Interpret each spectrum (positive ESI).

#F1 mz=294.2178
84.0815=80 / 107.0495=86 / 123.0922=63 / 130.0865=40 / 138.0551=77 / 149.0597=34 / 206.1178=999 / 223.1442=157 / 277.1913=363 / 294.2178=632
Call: Tentative composition C16H28N3O2+. Observed at 61 s.
Possible structures for C16H27N3O2 [M+H]+ (probability): NCCCCNCCCNC(=O)CCc1ccc(O)cc1 (in silico) (0.15) | something else (0.85)
Assigned peaks: 84.0815 = C5H10N+ | 107.0495 = C7H7O+ | 123.0922 = C7H11N2+ | 138.0551 = C7H8NO2+ | 206.1178 = C12H16NO2+ | 223.1442 = C12H19N2O2+ | 277.1913 = C16H25N2O2+ | 294.2178 = precursor

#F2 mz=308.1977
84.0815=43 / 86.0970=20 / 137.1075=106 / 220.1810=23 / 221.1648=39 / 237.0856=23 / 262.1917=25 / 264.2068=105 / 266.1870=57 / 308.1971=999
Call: Likely formula C16H25N3O3 ([M+H]+, ion C16H26N3O3+). Observed at 62 s.
Possible structures for C16H25N3O3 [M+H]+ (probability): CC(=O)NC(CCCCNCCCc1cccnc1)C(=O)O (in silico) (0.15) | CC(=O)NC(CCCCN=c1cc(C)n(C)c(C)c1)C(=O)O (in silico) (0.03) | something else (0.82)
Assigned peaks: 84.0815 = C5H10N+ | 86.0970 = C5H12N+ | 137.1075 = C8H13N2+ | 220.1810 = C13H22N3+ | 221.1648 = C13H21N2O+ | 262.1917 = C15H24N3O+ | 264.2068 = C15H26N3O+ | 266.1870 = C14H24N3O2+ | 308.1971 = precursor

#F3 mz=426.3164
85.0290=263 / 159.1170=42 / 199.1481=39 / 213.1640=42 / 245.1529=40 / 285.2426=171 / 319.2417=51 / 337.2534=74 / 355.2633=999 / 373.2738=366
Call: No annotation. Observed at 440 s.

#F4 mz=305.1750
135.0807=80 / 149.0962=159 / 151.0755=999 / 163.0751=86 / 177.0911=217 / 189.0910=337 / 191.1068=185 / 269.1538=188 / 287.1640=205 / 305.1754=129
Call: Composition C18H25O4+; not identified further. Observed at 442 s.
Assigned peaks: 135.0807 = C9H11O+ | 149.0962 = C10H13O+ | 151.0755 = C9H11O2+ | 163.0751 = C10H11O2+ | 177.0911 = C11H13O2+ | 189.0910 = C12H13O2+ | 191.1068 = C12H15O2+ | 269.1538 = C18H21O2+ | 287.1640 = C18H23O3+ | 305.1754 = precursor

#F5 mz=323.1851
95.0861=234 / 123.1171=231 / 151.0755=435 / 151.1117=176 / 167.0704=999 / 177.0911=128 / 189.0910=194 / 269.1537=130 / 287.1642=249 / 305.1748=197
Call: Composition C18H27O5+; not identified further. Observed at 442 s.
Assigned peaks: 95.0861 = C7H11+ | 123.1171 = C9H15+ | 151.0755 = C9H11O2+ | 151.1117 = C10H15O+ | 167.0704 = C9H11O3+ | 177.0911 = C11H13O2+ | 189.0910 = C12H13O2+ | 269.1537 = C18H21O2+ | 287.1642 = C18H23O3+ | 305.1748 = C18H25O4+

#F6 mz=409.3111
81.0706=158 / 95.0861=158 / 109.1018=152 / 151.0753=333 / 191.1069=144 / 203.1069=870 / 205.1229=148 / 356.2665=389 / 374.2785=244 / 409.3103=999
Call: Composition C28H41O2+; not identified further. Observed at 452 s.
Possible structures for C28H42O3 [M+H-H2O]+ (probability): 13'-Hydroxy-gamma-tocotrienol, CC(=CCCC(C)=CCCC(C)=CCCC1(C)CCc2cc(O)c(C)c(C)c2O1)CO (0.12) | something else (0.88)
Assigned peaks: 81.0706 = C6H9+ | 95.0861 = C7H11+ | 109.1018 = C8H13+ | 151.0753 = C9H11O2+ | 191.1069 = C12H15O2+ | 203.1069 = C13H15O2+ | 205.1229 = C13H17O2+ | 409.3103 = precursor

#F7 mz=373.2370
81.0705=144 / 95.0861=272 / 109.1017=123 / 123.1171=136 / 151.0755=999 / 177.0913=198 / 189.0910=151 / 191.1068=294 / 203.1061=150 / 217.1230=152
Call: Composition C23H33O4+; not identified further. Observed at 469 s.
Assigned peaks: 81.0705 = C6H9+ | 95.0861 = C7H11+ | 109.1017 = C8H13+ | 123.1171 = C9H15+ | 151.0755 = C9H11O2+ | 177.0913 = C11H13O2+ | 189.0910 = C12H13O2+ | 191.1068 = C12H15O2+ | 217.1230 = C14H17O2+

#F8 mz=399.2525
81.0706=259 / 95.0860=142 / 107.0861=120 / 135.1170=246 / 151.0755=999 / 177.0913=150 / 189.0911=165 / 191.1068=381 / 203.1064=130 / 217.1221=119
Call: Composition C25H35O4+; not identified further. Observed at 475 s.
Assigned peaks: 81.0706 = C6H9+ | 95.0860 = C7H11+ | 107.0861 = C8H11+ | 135.1170 = C10H15+ | 151.0755 = C9H11O2+ | 177.0913 = C11H13O2+ | 189.0911 = C12H13O2+ | 191.1068 = C12H15O2+ | 203.1064 = C13H15O2+ | 217.1221 = C14H17O2+

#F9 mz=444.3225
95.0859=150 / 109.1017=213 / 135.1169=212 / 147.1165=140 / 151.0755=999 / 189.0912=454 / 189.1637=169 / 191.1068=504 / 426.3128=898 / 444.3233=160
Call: Level 4: C26H41N3O3 | [M+H]+. Observed at 480 s.
Assigned peaks: 95.0859 = C7H11+ | 109.1017 = C8H13+ | 135.1169 = C10H15+ | 147.1165 = C11H15+ | 151.0755 = C9H11O2+ | 189.0912 = C12H13O2+ | 189.1637 = C14H21+ | 191.1068 = C12H15O2+ | 426.3128 = C26H40N3O2+ | 444.3233 = precursor

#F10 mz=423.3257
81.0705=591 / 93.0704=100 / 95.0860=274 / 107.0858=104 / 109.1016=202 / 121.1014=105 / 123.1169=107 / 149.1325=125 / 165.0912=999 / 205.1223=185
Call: Composition C29H43O2+; not identified further. Likely class: Prenol lipids. Observed at 502 s.
Possible structures (probability): Vatiquinone, CC(C)=CCCC(C)=CCCC(C)=CCCC(C)(O)CCC1=C(C)C(=O)C(C)=C(C)C1=O as [M+H-H2O]+ (0.30) | CC(C)=CCCC(C)=CC=CC(C)=CCCC1(C)CCc2c(C)c(O)c(C)c(C)c2O1 as [M+H]+ (0.10) | something else (0.60)
Assigned peaks: 81.0705 = C6H9+ | 93.0704 = C7H9+ | 95.0860 = C7H11+ | 107.0858 = C8H11+ | 109.1016 = C8H13+ | 121.1014 = C9H13+ | 123.1169 = C9H15+ | 149.1325 = C11H17+ | 165.0912 = C10H13O2+ | 205.1223 = C13H17O2+

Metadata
Source: Mus musculus
Mass spectrometer: Q Exactive
Extract: methanol-water (4:1)
Health: healthy
Material: feces
Method: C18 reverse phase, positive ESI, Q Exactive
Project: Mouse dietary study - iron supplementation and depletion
